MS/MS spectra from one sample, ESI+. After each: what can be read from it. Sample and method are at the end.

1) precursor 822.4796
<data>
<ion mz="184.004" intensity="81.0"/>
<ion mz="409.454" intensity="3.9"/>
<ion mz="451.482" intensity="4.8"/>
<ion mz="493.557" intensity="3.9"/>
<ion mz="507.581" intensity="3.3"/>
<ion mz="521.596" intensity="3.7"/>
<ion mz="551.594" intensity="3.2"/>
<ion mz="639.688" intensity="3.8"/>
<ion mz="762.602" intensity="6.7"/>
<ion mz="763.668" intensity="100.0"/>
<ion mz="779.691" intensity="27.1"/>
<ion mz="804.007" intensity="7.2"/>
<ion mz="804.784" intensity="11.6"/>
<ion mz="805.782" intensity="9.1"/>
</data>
Unassigned. Retention 66.1 min.

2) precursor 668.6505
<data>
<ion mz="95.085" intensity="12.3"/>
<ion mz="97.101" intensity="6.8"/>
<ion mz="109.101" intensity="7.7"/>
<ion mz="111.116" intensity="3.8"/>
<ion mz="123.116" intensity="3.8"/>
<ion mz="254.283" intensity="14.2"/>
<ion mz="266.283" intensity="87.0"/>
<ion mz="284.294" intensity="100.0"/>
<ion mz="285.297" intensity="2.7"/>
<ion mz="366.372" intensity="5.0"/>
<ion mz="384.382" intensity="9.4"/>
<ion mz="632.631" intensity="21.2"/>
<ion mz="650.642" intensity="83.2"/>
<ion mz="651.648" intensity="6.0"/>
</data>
Likely formula C42H85NO4 ([M+H]+, ion C42H86NO4+). Class: Sphingolipids. Retention 65.4 min.
Peaks: 650.642: C42H84NO3+ | 632.631: C42H82NO2+ | 384.382: C24H50NO2+ | 366.372: C24H48NO+ | 284.294: C18H38NO+ | 266.283: C18H36N+ | 254.283: C17H36N+ | 109.101: C8H13+ | 97.101: C7H13+ | 95.085: C7H11+

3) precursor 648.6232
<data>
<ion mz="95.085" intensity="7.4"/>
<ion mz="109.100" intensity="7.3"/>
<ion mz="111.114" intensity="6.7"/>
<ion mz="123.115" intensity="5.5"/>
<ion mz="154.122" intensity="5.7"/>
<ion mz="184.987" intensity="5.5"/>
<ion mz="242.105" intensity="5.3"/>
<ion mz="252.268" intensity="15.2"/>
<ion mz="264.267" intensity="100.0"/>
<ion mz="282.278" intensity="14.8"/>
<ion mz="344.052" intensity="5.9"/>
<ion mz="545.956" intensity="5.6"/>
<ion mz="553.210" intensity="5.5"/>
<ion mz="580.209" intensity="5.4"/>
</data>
ceramide; Cer 18:1;O2/24:1; C42H81NO3; [M+H]+. Retention 63.9 min.
Peaks: 282.278: C18H36NO+ | 264.267: C18H34N+ | 252.268: C17H34N+ | 154.122: C9H16NO+ | 109.100: C8H13+ | 95.085: C7H11+

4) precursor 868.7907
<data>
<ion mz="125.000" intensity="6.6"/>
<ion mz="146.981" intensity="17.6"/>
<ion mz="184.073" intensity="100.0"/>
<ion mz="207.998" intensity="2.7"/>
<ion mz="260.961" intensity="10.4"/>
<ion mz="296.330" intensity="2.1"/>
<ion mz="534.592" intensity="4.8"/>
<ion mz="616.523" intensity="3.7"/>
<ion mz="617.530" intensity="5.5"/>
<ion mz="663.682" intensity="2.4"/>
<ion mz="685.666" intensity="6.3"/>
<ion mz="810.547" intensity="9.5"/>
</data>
No annotation. Retention 67.8 min.

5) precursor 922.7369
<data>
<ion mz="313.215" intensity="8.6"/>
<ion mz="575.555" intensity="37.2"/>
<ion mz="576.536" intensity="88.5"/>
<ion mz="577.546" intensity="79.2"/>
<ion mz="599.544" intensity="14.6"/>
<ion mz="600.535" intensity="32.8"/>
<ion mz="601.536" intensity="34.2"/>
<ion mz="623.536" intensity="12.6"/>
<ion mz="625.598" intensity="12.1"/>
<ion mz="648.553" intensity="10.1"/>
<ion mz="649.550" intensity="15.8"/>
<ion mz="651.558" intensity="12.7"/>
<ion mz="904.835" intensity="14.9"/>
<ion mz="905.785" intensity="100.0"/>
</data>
Unassigned. Retention 69.6 min.

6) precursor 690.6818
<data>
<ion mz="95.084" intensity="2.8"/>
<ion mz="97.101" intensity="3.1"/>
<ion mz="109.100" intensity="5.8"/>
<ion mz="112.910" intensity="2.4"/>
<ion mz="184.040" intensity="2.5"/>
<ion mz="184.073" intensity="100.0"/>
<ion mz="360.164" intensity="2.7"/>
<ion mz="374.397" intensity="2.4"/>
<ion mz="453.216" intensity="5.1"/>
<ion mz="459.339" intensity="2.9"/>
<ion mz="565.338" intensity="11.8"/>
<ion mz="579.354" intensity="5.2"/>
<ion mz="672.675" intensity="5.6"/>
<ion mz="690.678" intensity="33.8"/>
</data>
No confident match or formula. Retention 64.3 min.

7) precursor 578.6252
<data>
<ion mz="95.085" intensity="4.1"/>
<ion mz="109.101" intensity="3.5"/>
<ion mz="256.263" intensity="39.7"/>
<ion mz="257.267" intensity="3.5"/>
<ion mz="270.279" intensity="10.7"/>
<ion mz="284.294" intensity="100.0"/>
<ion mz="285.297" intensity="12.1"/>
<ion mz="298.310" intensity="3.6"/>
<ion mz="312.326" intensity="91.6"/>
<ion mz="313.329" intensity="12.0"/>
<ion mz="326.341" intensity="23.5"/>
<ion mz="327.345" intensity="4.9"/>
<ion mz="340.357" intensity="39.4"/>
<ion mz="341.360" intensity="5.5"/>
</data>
No confident match or formula. Retention 67.6 min.

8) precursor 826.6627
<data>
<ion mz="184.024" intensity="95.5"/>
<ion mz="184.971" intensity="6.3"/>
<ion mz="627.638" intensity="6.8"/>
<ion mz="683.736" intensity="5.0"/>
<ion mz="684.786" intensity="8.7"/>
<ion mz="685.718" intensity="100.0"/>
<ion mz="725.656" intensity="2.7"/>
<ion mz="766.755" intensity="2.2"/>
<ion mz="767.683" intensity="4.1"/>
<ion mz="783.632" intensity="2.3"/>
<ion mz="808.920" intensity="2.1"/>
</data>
No confident match or formula. Retention 62.3 min.

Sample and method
Sample origin: Homo sapiens
Mass spectrometer: LTQ Orbitrap Velos
Time: 24 hours
Treatment: MERS-CoV delta4b mutant infection
Material: Calu-3 2B4 cells
Method: lipidomics, positive mode
Title: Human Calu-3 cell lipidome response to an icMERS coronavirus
